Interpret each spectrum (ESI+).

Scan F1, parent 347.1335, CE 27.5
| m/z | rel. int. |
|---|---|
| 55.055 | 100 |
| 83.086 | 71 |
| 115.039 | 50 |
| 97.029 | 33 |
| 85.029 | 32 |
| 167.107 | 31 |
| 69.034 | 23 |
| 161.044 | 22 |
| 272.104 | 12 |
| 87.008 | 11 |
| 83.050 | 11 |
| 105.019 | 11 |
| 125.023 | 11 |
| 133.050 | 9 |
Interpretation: Ion formula C15H23O9+; adduct and structure open. Confidence 0.99.
Peak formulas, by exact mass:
- m/z 55.055 C4H7+
- m/z 69.034 C4H5O+
- m/z 83.050 C5H7O+
- m/z 83.086 C6H11+
- m/z 85.029 C4H5O2+
- m/z 87.008 C3H3O3+
- m/z 97.029 C5H5O2+
- m/z 105.019 C3H5O4+
- m/z 115.039 C5H7O3+
- m/z 125.023 C6H5O3+
- m/z 133.050 C5H9O4+
- m/z 161.044 C6H9O5+
- m/z 167.107 C10H15O2+

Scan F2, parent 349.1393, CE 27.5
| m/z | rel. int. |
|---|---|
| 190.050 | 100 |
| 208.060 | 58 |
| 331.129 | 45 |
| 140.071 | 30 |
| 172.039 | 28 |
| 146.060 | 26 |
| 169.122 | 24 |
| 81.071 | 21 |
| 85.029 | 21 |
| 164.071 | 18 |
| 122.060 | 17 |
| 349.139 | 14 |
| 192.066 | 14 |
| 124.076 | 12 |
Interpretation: Ion C17H21N2O6+, likely [M+H]+ of C17H20N2O6; structure open. Confidence 0.70.
Peak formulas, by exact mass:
- m/z 81.071 C6H9+
- m/z 85.029 C4H5O2+
- m/z 122.060 C7H8NO+
- m/z 124.076 C7H10NO+
- m/z 140.071 C7H10NO2+
- m/z 146.060 C9H8NO+
- m/z 164.071 C9H10NO2+
- m/z 169.122 C10H17O2+
- m/z 172.039 C10H6NO2+
- m/z 190.050 C10H8NO3+
- m/z 192.066 C10H10NO3+
- m/z 208.060 C10H10NO4+
- m/z 331.129 C17H19N2O5+ (H2O lost)
- m/z 349.139 C17H21N2O6+ precursor

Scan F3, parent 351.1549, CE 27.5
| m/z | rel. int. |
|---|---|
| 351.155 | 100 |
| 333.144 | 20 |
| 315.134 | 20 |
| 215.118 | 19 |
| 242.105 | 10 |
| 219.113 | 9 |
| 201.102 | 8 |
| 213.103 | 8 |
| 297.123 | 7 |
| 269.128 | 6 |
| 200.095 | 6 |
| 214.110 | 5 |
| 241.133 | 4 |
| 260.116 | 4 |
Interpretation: Ion C17H23N2O6+, likely [M+H]+ of C17H22N2O6; structure open. Confidence 0.81.
Peak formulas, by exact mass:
- m/z 200.095 C12H12N2O+•
- m/z 201.102 C12H13N2O+
- m/z 213.103 C13H13N2O+
- m/z 214.110 C13H14N2O+•
- m/z 215.118 C13H15N2O+
- m/z 219.113 C12H15N2O2+
- m/z 241.133 C15H17N2O+
- m/z 242.105 C14H14N2O2+•
- m/z 260.116 C14H16N2O3+•
- m/z 269.128 C16H17N2O2+ (CH6O4 lost)
- m/z 297.123 C17H17N2O3+ (3 H2O lost)
- m/z 315.134 C17H19N2O4+ (2 H2O lost)
- m/z 333.144 C17H21N2O5+ (H2O lost)
- m/z 351.155 C17H23N2O6+ precursor

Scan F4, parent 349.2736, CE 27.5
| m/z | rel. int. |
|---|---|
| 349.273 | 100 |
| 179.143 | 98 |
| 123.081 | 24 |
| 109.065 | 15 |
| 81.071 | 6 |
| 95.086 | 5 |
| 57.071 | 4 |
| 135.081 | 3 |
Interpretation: Ion formula C22H37O3+; adduct and structure open. Confidence 1.00.
Peak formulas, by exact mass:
- m/z 57.071 C4H9+
- m/z 81.071 C6H9+
- m/z 95.086 C7H11+
- m/z 109.065 C7H9O+
- m/z 123.081 C8H11O+
- m/z 179.143 C12H19O+
- m/z 349.273 C22H37O3+ precursor

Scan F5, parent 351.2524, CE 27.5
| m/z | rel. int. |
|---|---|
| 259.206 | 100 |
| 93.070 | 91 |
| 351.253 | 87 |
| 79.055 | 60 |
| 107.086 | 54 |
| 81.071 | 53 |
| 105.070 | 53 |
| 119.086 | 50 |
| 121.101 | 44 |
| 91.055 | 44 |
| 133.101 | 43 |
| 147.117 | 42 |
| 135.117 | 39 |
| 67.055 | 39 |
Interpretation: Ion formula C21H35O4+; adduct and structure open. Confidence 1.00.
Peak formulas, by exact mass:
- m/z 67.055 C5H7+
- m/z 79.055 C6H7+
- m/z 81.071 C6H9+
- m/z 91.055 C7H7+
- m/z 93.070 C7H9+
- m/z 105.070 C8H9+
- m/z 107.086 C8H11+
- m/z 119.086 C9H11+
- m/z 121.101 C9H13+
- m/z 133.101 C10H13+
- m/z 135.117 C10H15+
- m/z 147.117 C11H15+
- m/z 259.206 C18H27O+ (C3H8O3 lost)
- m/z 351.253 C21H35O4+ precursor

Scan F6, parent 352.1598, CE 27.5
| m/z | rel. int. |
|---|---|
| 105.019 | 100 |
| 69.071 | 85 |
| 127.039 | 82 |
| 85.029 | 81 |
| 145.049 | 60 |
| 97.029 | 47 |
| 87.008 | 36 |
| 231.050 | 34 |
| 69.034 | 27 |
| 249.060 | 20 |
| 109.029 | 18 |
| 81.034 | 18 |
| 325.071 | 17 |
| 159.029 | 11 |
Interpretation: Ion C14H26NO9+, likely [M+NH4]+ of C14H22O9; structure open. Confidence 0.99.
Peak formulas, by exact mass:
- m/z 69.034 C4H5O+
- m/z 69.071 C5H9+
- m/z 81.034 C5H5O+
- m/z 85.029 C4H5O2+
- m/z 87.008 C3H3O3+
- m/z 97.029 C5H5O2+
- m/z 105.019 C3H5O4+
- m/z 109.029 C6H5O2+
- m/z 127.039 C6H7O3+
- m/z 145.049 C6H9O4+
- m/z 159.029 C6H7O5+
- m/z 249.060 C9H13O8+
Ranked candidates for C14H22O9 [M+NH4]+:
- CC(C)=CCOC1OC(COC(=O)CC(=O)O)C(O)C(O)C1O (in silico) (10%)
- C=CC(C)(C)OC1OC(COC(=O)CC(=O)O)C(O)C(O)C1O (in silico) (4%)
- other (86%)

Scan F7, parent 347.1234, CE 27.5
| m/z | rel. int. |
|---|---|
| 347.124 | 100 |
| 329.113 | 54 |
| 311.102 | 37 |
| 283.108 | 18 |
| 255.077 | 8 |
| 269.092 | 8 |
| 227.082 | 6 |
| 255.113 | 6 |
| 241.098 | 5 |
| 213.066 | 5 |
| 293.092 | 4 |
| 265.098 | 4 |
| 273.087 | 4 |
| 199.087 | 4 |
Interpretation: Ion C17H19N2O6+, likely [M+H]+ of C17H18N2O6; structure open. Confidence 0.87.
Peak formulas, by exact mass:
- m/z 199.087 C12H11N2O+
- m/z 213.066 C12H9N2O2+
- m/z 227.082 C13H11N2O2+
- m/z 241.098 C14H13N2O2+
- m/z 255.077 C14H11N2O3+ (C3H8O3 lost)
- m/z 255.113 C15H15N2O2+ (C2H4O4 lost)
- m/z 265.098 C16H13N2O2+ (CH6O4 lost)
- m/z 269.092 C15H13N2O3+ (C2H6O3 lost)
- m/z 273.087 C14H13N2O4+ (C3H6O2 lost)
- m/z 283.108 C16H15N2O3+ (CH2O2 + H2O lost)
- m/z 293.092 C17H13N2O3+ (3 H2O lost)
- m/z 311.102 C17H15N2O4+ (2 H2O lost)
- m/z 329.113 C17H17N2O5+ (H2O lost)
- m/z 347.124 C17H19N2O6+ precursor
Ranked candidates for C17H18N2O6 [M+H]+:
- O=Cc1cc(CCC(=O)O)c(Cc2[nH]c(C=O)cc2CCC(=O)O)[nH]1 (20%)
- other (80%)

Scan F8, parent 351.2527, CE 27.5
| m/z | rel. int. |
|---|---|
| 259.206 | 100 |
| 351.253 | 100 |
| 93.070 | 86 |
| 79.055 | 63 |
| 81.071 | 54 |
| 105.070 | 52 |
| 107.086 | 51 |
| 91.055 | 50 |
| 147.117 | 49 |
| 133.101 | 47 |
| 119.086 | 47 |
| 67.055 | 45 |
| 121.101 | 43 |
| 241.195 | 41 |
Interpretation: Ion formula C21H35O4+; adduct and structure open. Confidence 1.00.
Peak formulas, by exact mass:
- m/z 67.055 C5H7+
- m/z 79.055 C6H7+
- m/z 81.071 C6H9+
- m/z 91.055 C7H7+
- m/z 93.070 C7H9+
- m/z 105.070 C8H9+
- m/z 107.086 C8H11+
- m/z 119.086 C9H11+
- m/z 121.101 C9H13+
- m/z 133.101 C10H13+
- m/z 147.117 C11H15+
- m/z 241.195 C18H25+
- m/z 259.206 C18H27O+ (C3H8O3 lost)
- m/z 351.253 C21H35O4+ precursor

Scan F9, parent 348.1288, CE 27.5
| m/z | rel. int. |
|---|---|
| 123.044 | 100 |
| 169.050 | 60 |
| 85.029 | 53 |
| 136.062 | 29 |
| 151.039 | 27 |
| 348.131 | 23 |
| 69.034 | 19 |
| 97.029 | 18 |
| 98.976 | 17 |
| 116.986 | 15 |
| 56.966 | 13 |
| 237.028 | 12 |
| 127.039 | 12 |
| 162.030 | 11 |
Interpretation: Ion formula C14H22NO9+; adduct and structure open. Likely class: Organooxygen compounds. Confidence 1.00.
Peak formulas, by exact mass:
- m/z 69.034 C4H5O+
- m/z 85.029 C4H5O2+
- m/z 97.029 C5H5O2+
- m/z 123.044 C7H7O2+
- m/z 127.039 C6H7O3+
- m/z 151.039 C8H7O3+
- m/z 162.030 C9H6O3+•
- m/z 169.050 C8H9O4+
- m/z 348.131 C14H22NO9+ precursor

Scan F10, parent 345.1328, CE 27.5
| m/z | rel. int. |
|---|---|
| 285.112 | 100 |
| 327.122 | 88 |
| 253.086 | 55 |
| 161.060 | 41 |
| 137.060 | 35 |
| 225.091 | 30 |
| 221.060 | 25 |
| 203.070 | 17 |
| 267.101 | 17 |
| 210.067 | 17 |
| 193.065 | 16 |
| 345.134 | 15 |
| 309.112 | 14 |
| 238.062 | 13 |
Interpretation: Ion C19H21O6+, likely [M+H]+ of C19H20O6; structure open. Confidence 0.81.
Peak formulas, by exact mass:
- m/z 137.060 C8H9O2+
- m/z 161.060 C10H9O2+
- m/z 193.065 C14H9O+
- m/z 203.070 C12H11O3+
- m/z 210.067 C14H10O2+•
- m/z 225.091 C15H13O2+
- m/z 238.062 C15H10O3+•
- m/z 253.086 C16H13O3+ (C3H8O3 lost)
- m/z 267.101 C17H15O3+ (C2H6O3 lost)
- m/z 285.112 C17H17O4+ (C2H4O2 lost)
- m/z 309.112 C19H17O4+ (2 H2O lost)
- m/z 327.122 C19H19O5+ (H2O lost)
- m/z 345.134 C19H21O6+ precursor

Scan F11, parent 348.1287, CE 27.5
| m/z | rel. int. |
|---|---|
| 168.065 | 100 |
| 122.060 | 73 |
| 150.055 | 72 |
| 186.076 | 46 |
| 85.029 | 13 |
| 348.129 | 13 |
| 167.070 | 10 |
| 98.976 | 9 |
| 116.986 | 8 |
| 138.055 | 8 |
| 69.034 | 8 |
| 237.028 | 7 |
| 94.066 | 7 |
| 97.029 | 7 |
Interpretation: Ion formula C14H22NO9+; adduct and structure open. Confidence 0.99.
Peak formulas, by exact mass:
- m/z 69.034 C4H5O+
- m/z 85.029 C4H5O2+
- m/z 94.066 C6H8N+
- m/z 97.029 C5H5O2+
- m/z 122.060 C7H8NO+
- m/z 138.055 C7H8NO2+
- m/z 150.055 C8H8NO2+
- m/z 167.070 C9H11O3+
- m/z 168.065 C8H10NO3+
- m/z 186.076 C8H12NO4+
- m/z 348.129 C14H22NO9+ precursor

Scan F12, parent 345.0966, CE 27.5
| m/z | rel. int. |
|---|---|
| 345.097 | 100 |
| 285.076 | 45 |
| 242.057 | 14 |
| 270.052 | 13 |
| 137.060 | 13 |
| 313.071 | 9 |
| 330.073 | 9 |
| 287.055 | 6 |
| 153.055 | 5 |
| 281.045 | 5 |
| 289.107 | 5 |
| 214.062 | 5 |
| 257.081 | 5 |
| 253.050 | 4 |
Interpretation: Ion formula C18H17O7+; adduct and structure open. Confidence 1.00.
Peak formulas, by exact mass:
- m/z 137.060 C8H9O2+
- m/z 153.055 C8H9O3+
- m/z 214.062 C13H10O3+•
- m/z 242.057 C14H10O4+•
- m/z 253.050 C15H9O4+ (C3H8O3 lost)
- m/z 257.081 C15H13O4+ (C3H4O3 lost)
- m/z 270.052 C15H10O5+•
- m/z 281.045 C16H9O5+ (C2H8O2 lost)
- m/z 285.076 C16H13O5+ (C2H4O2 lost)
- m/z 287.055 C15H11O6+ (C3H6O lost)
- m/z 289.107 C16H17O5+ (C2O2 lost)
- m/z 313.071 C17H13O6+ (CH4O lost)
- m/z 330.073 C17H14O7+•
- m/z 345.097 C18H17O7+ precursor

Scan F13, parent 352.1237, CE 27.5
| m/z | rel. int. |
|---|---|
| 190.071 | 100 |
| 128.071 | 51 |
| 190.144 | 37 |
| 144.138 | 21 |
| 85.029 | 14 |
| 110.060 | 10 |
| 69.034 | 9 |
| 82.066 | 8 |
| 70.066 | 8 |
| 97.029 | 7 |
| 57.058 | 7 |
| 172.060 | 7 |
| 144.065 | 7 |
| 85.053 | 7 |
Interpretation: Ion formula C13H22NO10+; adduct and structure open. Confidence 0.96.
Peak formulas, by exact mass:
- m/z 69.034 C4H5O+
- m/z 70.066 C4H8N+
- m/z 82.066 C5H8N+
- m/z 85.029 C4H5O2+
- m/z 97.029 C5H5O2+
- m/z 110.060 C6H8NO+
- m/z 128.071 C6H10NO2+
- m/z 144.065 C6H10NO3+
- m/z 144.138 C8H18NO+
- m/z 172.060 C7H10NO4+
- m/z 190.071 C7H12NO5+
- m/z 190.144 C9H20NO3+

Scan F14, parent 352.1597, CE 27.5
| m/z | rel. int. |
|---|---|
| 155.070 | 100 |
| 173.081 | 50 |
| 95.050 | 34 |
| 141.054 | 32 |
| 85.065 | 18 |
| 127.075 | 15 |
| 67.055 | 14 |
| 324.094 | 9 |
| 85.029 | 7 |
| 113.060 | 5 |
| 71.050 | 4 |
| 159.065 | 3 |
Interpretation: Ion C14H26NO9+, likely [M+NH4]+ of C14H22O9; structure open. Confidence 0.97.
Peak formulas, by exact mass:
- m/z 67.055 C5H7+
- m/z 71.050 C4H7O+
- m/z 85.029 C4H5O2+
- m/z 85.065 C5H9O+
- m/z 95.050 C6H7O+
- m/z 113.060 C6H9O2+
- m/z 127.075 C7H11O2+
- m/z 141.054 C7H9O3+
- m/z 155.070 C8H11O3+
- m/z 173.081 C8H13O4+

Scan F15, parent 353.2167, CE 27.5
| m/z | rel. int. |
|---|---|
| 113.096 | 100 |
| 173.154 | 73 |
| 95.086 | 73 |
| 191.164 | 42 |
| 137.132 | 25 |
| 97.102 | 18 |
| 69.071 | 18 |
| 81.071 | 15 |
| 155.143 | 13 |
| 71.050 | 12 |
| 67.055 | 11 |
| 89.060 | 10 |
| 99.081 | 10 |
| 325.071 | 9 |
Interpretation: Ion C16H33O8+, likely [M+H]+ of C16H32O8; structure open. Confidence 0.98.
Peak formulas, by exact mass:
- m/z 67.055 C5H7+
- m/z 69.071 C5H9+
- m/z 71.050 C4H7O+
- m/z 81.071 C6H9+
- m/z 89.060 C4H9O2+
- m/z 95.086 C7H11+
- m/z 97.102 C7H13+
- m/z 99.081 C6H11O+
- m/z 113.096 C7H13O+
- m/z 137.132 C10H17+
- m/z 155.143 C10H19O+
- m/z 173.154 C10H21O2+
- m/z 191.164 C10H23O3+

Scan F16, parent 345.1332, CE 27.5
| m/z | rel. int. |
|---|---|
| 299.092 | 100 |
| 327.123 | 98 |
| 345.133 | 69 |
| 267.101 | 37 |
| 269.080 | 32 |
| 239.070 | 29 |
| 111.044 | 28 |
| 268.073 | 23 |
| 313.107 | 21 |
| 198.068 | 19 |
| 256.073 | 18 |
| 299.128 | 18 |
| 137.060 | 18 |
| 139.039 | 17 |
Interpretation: Ion C19H21O6+, likely [M+H]+ of C19H20O6; structure open. Confidence 0.99.
Peak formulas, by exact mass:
- m/z 111.044 C6H7O2+
- m/z 137.060 C8H9O2+
- m/z 139.039 C7H7O3+
- m/z 198.068 C13H10O2+•
- m/z 239.070 C15H11O3+
- m/z 256.073 C15H12O4+•
- m/z 267.101 C17H15O3+ (C2H6O3 lost)
- m/z 268.073 C16H12O4+•
- m/z 269.080 C16H13O4+ (C3H8O2 lost)
- m/z 299.092 C17H15O5+ (C2H6O lost)
- m/z 299.128 C18H19O4+ (CH2O2 lost)
- m/z 313.107 C18H17O5+ (CH4O lost)
- m/z 327.123 C19H19O5+ (H2O lost)
- m/z 345.133 C19H21O6+ precursor

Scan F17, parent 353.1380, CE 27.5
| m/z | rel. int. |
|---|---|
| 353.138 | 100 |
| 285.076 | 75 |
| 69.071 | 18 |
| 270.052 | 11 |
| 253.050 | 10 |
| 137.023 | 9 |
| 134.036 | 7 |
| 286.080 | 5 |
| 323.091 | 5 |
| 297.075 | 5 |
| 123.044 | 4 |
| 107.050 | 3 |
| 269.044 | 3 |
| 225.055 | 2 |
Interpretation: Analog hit: Capensine | COc1cc2ccc(=O)oc2c(O)c1OCC=C(C)C | [M+H]+ | delta +76.0313 | +C6H4. So [M+H]+ of C21H20O5. The link is tentative.
Peak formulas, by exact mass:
- m/z 69.071 C5H9+
- m/z 107.050 C7H7O+
- m/z 225.055 C14H9O3+
- m/z 253.050 C15H9O4+
- m/z 270.052 C15H10O5+•
- m/z 285.076 C16H13O5+ (C5H8 lost)
- m/z 353.138 C21H21O5+ precursor

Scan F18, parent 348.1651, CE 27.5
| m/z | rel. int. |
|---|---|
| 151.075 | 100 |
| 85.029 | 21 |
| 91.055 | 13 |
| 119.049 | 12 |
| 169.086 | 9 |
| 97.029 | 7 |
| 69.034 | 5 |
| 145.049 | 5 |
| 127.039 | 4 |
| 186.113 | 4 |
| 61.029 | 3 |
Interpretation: Level 3: C15H22O8 | [M+NH4]+ | Homovanillyl alcohol 4-O-glucoside or isomer | COc1cc(CCO)ccc1OC1OC(CO)C(O)C(O)C1O.
Peak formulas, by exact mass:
- m/z 85.029 C4H5O2+
- m/z 91.055 C7H7+
- m/z 119.049 C8H7O+
- m/z 145.049 C6H9O4+
- m/z 151.075 C9H11O2+
- m/z 169.086 C9H13O3+

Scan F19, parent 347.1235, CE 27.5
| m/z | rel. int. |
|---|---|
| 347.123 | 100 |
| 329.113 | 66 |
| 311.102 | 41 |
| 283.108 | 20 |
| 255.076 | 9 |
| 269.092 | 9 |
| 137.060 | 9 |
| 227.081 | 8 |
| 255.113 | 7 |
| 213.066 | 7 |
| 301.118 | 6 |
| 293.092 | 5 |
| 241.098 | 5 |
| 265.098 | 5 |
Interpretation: Ion C17H19N2O6+, likely [M+H]+ of C17H18N2O6; structure open. Confidence 0.87.
Peak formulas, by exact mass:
- m/z 137.060 C8H9O2+
- m/z 213.066 C12H9N2O2+
- m/z 227.081 C13H11N2O2+
- m/z 241.098 C14H13N2O2+
- m/z 255.076 C14H11N2O3+ (C3H8O3 lost)
- m/z 255.113 C15H15N2O2+ (C2H4O4 lost)
- m/z 265.098 C16H13N2O2+ (CH6O4 lost)
- m/z 269.092 C15H13N2O3+ (C2H6O3 lost)
- m/z 283.108 C16H15N2O3+ (CH2O2 + H2O lost)
- m/z 293.092 C17H13N2O3+ (3 H2O lost)
- m/z 301.118 C16H17N2O4+ (CH2O2 lost)
- m/z 311.102 C17H15N2O4+ (2 H2O lost)
- m/z 329.113 C17H17N2O5+ (H2O lost)
- m/z 347.123 C17H19N2O6+ precursor
Ranked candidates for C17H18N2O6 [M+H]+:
- O=Cc1cc(CCC(=O)O)c(Cc2[nH]c(C=O)cc2CCC(=O)O)[nH]1 (20%)
- other (80%)

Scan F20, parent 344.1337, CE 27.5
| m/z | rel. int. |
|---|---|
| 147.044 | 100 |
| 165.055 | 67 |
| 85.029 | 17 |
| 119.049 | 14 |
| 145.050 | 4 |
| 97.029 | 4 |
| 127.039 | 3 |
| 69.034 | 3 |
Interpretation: Ion C15H22NO8+, likely [M+NH4]+ of C15H18O8; structure open. Confidence 1.00.
Peak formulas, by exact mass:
- m/z 85.029 C4H5O2+
- m/z 97.029 C5H5O2+
- m/z 119.049 C8H7O+
- m/z 145.050 C6H9O4+
- m/z 147.044 C9H7O2+
- m/z 165.055 C9H9O3+
Ranked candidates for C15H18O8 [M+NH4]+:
- O=C(O)C=Cc1ccc(OC2OC(CO)C(O)C(O)C2O)cc1 (30%)
- Coumaroyl Hexoside, O=C(C=Cc1ccc(O)cc1)OC1OC(CO)C(O)C(O)C1O (8%)
- O=C(O)C=Cc1ccccc1OC1OC(CO)C(O)C(O)C1O (5%)
- other (57%)

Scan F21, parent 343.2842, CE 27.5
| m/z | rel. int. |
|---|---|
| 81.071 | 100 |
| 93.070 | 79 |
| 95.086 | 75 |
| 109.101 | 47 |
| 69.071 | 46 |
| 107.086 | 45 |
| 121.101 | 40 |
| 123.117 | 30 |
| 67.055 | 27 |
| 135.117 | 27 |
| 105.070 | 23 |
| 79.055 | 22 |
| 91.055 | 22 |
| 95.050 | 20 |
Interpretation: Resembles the [M+H]+ spectrum of FA 18:1;O2 (m/z 315.2530); the precursor differs by +C2H4. That gives C20H38O4 ([M+H]+). Most simply C2H4 more (chain two carbons longer, or two methyls), position undetermined. The formula is firmer than the structure.
Peak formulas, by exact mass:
- m/z 67.055 C5H7+
- m/z 69.071 C5H9+
- m/z 79.055 C6H7+
- m/z 81.071 C6H9+
- m/z 91.055 C7H7+
- m/z 93.070 C7H9+
- m/z 95.086 C7H11+
- m/z 105.070 C8H9+
- m/z 107.086 C8H11+
- m/z 109.101 C8H13+
- m/z 121.101 C9H13+
- m/z 123.117 C9H15+
- m/z 135.117 C10H15+

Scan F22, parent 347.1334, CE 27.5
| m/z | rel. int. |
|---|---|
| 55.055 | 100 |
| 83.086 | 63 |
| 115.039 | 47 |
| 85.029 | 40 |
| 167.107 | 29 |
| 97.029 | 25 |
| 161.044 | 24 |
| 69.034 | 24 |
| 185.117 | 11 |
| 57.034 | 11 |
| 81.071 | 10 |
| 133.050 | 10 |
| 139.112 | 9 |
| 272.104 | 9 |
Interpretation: Ion formula C15H23O9+; adduct and structure open. Confidence 0.99.
Peak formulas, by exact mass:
- m/z 55.055 C4H7+
- m/z 57.034 C3H5O+
- m/z 69.034 C4H5O+
- m/z 81.071 C6H9+
- m/z 83.086 C6H11+
- m/z 85.029 C4H5O2+
- m/z 97.029 C5H5O2+
- m/z 115.039 C5H7O3+
- m/z 133.050 C5H9O4+
- m/z 139.112 C9H15O+
- m/z 161.044 C6H9O5+
- m/z 167.107 C10H15O2+
- m/z 185.117 C10H17O3+

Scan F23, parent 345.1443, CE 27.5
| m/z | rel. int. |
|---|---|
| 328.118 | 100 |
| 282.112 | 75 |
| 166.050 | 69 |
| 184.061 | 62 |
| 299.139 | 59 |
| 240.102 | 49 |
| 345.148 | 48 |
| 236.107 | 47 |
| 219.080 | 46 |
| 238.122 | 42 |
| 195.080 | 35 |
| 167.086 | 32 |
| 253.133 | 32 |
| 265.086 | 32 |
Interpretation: Ion C18H21N2O5+, likely [M+H]+ of C18H20N2O5; structure open. Confidence 0.95.
Peak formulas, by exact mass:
- m/z 166.050 C8H8NO3+
- m/z 167.086 C13H11+
- m/z 184.061 C8H10NO4+
- m/z 195.080 C14H11O+
- m/z 219.080 C16H11O+
- m/z 236.107 C16H14NO+
- m/z 238.122 C16H16NO+
- m/z 240.102 C15H14NO2+
- m/z 253.133 C16H17N2O+ (C2H4O4 lost)
- m/z 265.086 C17H13O3+ (CH8N2O2 lost)
- m/z 282.112 C17H16NO3+ (CH5NO2 lost)
- m/z 299.139 C17H19N2O3+ (CH2O2 lost)
- m/z 328.118 C18H18NO5+ (NH3 lost)
- m/z 345.148 C18H21N2O5+ precursor
Ranked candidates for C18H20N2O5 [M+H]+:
- NC(Cc1cccc(-c2cc(CC(N)C(=O)O)ccc2O)c1)C(=O)O (in silico) (9%)
- NC(Cc1ccccc1-c1cc(O)ccc1CC(N)C(=O)O)C(=O)O (4%)
- NC(Cc1ccc(-c2cc(CC(N)C(=O)O)ccc2O)cc1)C(=O)O (in silico) (3%)
- other (84%)

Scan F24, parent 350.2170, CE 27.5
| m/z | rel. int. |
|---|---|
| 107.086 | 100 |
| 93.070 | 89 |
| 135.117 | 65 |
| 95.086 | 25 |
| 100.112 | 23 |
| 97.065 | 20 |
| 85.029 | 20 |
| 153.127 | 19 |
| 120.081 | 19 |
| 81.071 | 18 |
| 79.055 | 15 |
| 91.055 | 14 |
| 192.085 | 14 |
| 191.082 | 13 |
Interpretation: Ion formula C16H32NO7+; adduct and structure open. Likely class: Prenol lipids. Confidence 1.00.
Peak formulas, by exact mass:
- m/z 79.055 C6H7+
- m/z 81.071 C6H9+
- m/z 85.029 C4H5O2+
- m/z 91.055 C7H7+
- m/z 93.070 C7H9+
- m/z 95.086 C7H11+
- m/z 97.065 C6H9O+
- m/z 107.086 C8H11+
- m/z 135.117 C10H15+
- m/z 153.127 C10H17O+

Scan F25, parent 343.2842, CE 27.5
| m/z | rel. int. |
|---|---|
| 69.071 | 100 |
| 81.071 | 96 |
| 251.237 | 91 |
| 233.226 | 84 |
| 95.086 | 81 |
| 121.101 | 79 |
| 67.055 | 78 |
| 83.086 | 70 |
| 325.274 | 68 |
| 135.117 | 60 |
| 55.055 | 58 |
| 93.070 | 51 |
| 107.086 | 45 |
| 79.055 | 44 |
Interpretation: [M+H]+ of MG 17:1, C20H38O4. Confidence 0.95.
Peak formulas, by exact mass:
- m/z 55.055 C4H7+
- m/z 67.055 C5H7+
- m/z 69.071 C5H9+
- m/z 79.055 C6H7+
- m/z 81.071 C6H9+
- m/z 83.086 C6H11+
- m/z 93.070 C7H9+
- m/z 95.086 C7H11+
- m/z 107.086 C8H11+
- m/z 121.101 C9H13+
- m/z 135.117 C10H15+
- m/z 233.226 C17H29+
- m/z 251.237 C17H31O+ (C3H8O3 lost)
- m/z 325.274 C20H37O3+ (H2O lost)

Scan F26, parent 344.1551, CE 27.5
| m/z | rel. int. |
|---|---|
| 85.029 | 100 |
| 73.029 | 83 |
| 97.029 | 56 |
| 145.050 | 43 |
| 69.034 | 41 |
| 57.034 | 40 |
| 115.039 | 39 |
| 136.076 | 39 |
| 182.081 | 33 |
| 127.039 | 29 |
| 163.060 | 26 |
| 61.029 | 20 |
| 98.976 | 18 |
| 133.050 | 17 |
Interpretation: Ion formula C12H26NO10+; adduct and structure open. Confidence 1.00.
Peak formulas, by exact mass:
- m/z 57.034 C3H5O+
- m/z 61.029 C2H5O2+
- m/z 69.034 C4H5O+
- m/z 73.029 C3H5O2+
- m/z 85.029 C4H5O2+
- m/z 97.029 C5H5O2+
- m/z 115.039 C5H7O3+
- m/z 127.039 C6H7O3+
- m/z 133.050 C5H9O4+
- m/z 145.050 C6H9O4+
- m/z 163.060 C6H11O5+
- m/z 182.081 C9H12NO3+

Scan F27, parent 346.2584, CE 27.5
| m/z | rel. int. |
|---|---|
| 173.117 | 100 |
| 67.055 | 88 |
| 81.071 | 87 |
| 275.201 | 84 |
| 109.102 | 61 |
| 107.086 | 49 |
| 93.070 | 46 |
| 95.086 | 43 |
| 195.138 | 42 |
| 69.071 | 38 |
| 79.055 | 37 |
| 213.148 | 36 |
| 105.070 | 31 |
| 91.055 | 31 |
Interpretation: Ion C18H36NO5+, likely [M+NH4]+ of C18H32O5; structure open. Likely class: Fatty Acyls. Confidence 0.95.
Peak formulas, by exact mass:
- m/z 67.055 C5H7+
- m/z 69.071 C5H9+
- m/z 79.055 C6H7+
- m/z 81.071 C6H9+
- m/z 91.055 C7H7+
- m/z 93.070 C7H9+
- m/z 95.086 C7H11+
- m/z 105.070 C8H9+
- m/z 107.086 C8H11+
- m/z 109.102 C8H13+
- m/z 173.117 C9H17O3+
- m/z 213.148 C12H21O3+
- m/z 275.201 C18H27O2+ (H9NO3 lost)

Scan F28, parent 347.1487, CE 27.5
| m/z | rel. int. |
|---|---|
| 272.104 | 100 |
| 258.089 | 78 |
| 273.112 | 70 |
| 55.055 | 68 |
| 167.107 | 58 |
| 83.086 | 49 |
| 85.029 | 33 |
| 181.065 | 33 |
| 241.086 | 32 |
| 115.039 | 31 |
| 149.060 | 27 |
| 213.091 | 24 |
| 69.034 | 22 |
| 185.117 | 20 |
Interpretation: Ion C19H23O6+, likely [M+H]+ of C19H22O6; structure open. Confidence 0.92.
Peak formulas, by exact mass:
- m/z 55.055 C4H7+
- m/z 69.034 C4H5O+
- m/z 83.086 C6H11+
- m/z 85.029 C4H5O2+
- m/z 115.039 C5H7O3+
- m/z 149.060 C9H9O2+
- m/z 167.107 C10H15O2+
- m/z 181.065 C13H9O+
- m/z 185.117 C10H17O3+
- m/z 213.091 C14H13O2+
- m/z 241.086 C15H13O3+
- m/z 258.089 C15H14O4+•
- m/z 272.104 C16H16O4+•
- m/z 273.112 C16H17O4+ (C3H6O2 lost)
Ranked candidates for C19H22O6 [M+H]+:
- COc1cc(C=Cc2ccc(OC(CO)CO)c(OC)c2)ccc1O (in silico) (11%)
- other (89%)

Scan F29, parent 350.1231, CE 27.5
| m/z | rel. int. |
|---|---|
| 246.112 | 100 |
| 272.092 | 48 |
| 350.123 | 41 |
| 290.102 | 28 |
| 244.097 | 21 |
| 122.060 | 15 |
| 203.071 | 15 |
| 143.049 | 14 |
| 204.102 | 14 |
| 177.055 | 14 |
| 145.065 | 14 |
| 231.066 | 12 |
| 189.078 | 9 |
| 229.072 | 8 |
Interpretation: Ion formula C17H20NO7+; adduct and structure open. Confidence 0.95.
Peak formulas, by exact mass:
- m/z 122.060 C7H8NO+
- m/z 143.049 C10H7O+
- m/z 145.065 C10H9O+
- m/z 177.055 C10H9O3+
- m/z 203.071 C12H11O3+
- m/z 204.102 C12H14NO2+
- m/z 231.066 C13H11O4+
- m/z 244.097 C14H14NO3+
- m/z 246.112 C14H16NO3+
- m/z 272.092 C15H14NO4+ (C2H6O3 lost)
- m/z 290.102 C15H16NO5+ (C2H4O2 lost)
- m/z 350.123 C17H20NO7+ precursor

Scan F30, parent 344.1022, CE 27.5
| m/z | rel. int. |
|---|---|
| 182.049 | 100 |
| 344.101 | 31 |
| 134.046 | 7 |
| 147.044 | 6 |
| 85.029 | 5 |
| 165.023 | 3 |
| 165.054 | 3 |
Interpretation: Level 3: related to the [M+H]+ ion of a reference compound, CSc1nc(N)c2ncn(C3OC(CO)C(O)C3O)c2n1, with +CH2O (+30.0106 Da). Likely C12H17N5O5S, observed as [M+H]+. The scaffold is a hypothesis.
Peak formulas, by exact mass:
- m/z 85.029 C4H5O2+
- m/z 134.046 C5H4N5+
- m/z 165.023 C6H5N4S+
- m/z 165.054 C9H9O3+
- m/z 182.049 C6H8N5S+
- m/z 344.101 C12H18N5O5S+ precursor

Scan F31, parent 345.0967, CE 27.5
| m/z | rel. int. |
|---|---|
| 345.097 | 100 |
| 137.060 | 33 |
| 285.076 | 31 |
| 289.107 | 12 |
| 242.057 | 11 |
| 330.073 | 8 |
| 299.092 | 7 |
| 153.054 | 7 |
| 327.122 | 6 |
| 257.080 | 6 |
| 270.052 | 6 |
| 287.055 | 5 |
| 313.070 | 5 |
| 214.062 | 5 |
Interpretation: Ion formula C18H17O7+; adduct and structure open. Confidence 1.00.
Peak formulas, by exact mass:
- m/z 137.060 C8H9O2+
- m/z 153.054 C8H9O3+
- m/z 214.062 C13H10O3+•
- m/z 242.057 C14H10O4+•
- m/z 257.080 C15H13O4+ (C3H4O3 lost)
- m/z 270.052 C15H10O5+•
- m/z 285.076 C16H13O5+ (C2H4O2 lost)
- m/z 287.055 C15H11O6+ (C3H6O lost)
- m/z 289.107 C16H17O5+ (C2O2 lost)
- m/z 299.092 C17H15O5+ (CH2O2 lost)
- m/z 313.070 C17H13O6+ (CH4O lost)
- m/z 330.073 C17H14O7+•
- m/z 345.097 C18H17O7+ precursor

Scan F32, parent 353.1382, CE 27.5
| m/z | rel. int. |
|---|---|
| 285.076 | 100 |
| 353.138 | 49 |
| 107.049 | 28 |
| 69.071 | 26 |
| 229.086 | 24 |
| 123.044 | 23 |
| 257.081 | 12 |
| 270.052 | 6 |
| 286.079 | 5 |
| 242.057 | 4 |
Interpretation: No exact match. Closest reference: Capensine, COc1cc2ccc(=O)oc2c(O)c1OCC=C(C)C ([M+H]+ 277.1071), shifted by +76.0313 (+C6H4). So [M+H]+ of C21H20O5. Treat the relationship as a lead only.
Peak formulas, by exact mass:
- m/z 69.071 C5H9+
- m/z 107.049 C7H7O+
- m/z 229.086 C14H13O3+
- m/z 257.081 C15H13O4+ (C6H8O lost)
- m/z 285.076 C16H13O5+ (C5H8 lost)
- m/z 353.138 C21H21O5+ precursor

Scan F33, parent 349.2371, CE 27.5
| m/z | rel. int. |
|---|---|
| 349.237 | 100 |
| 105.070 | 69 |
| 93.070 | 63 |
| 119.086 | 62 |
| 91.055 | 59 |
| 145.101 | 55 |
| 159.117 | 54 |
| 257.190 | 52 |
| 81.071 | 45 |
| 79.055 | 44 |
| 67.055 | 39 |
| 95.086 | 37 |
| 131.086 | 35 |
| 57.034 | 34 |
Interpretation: Ion formula C21H33O4+; adduct and structure open. Confidence 1.00.
Peak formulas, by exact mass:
- m/z 57.034 C3H5O+
- m/z 67.055 C5H7+
- m/z 79.055 C6H7+
- m/z 81.071 C6H9+
- m/z 91.055 C7H7+
- m/z 93.070 C7H9+
- m/z 95.086 C7H11+
- m/z 105.070 C8H9+
- m/z 119.086 C9H11+
- m/z 131.086 C10H11+
- m/z 145.101 C11H13+
- m/z 159.117 C12H15+
- m/z 257.190 C18H25O+ (C3H8O3 lost)
- m/z 349.237 C21H33O4+ precursor

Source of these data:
Species named by the depositors: Lespedeza thunbergii subsp. Formosa
MS platform: Q Exactive
Title: Reference metabolome of Lespedeza thunbergii subsp. Formosa, several tissues, redundant spectra removed
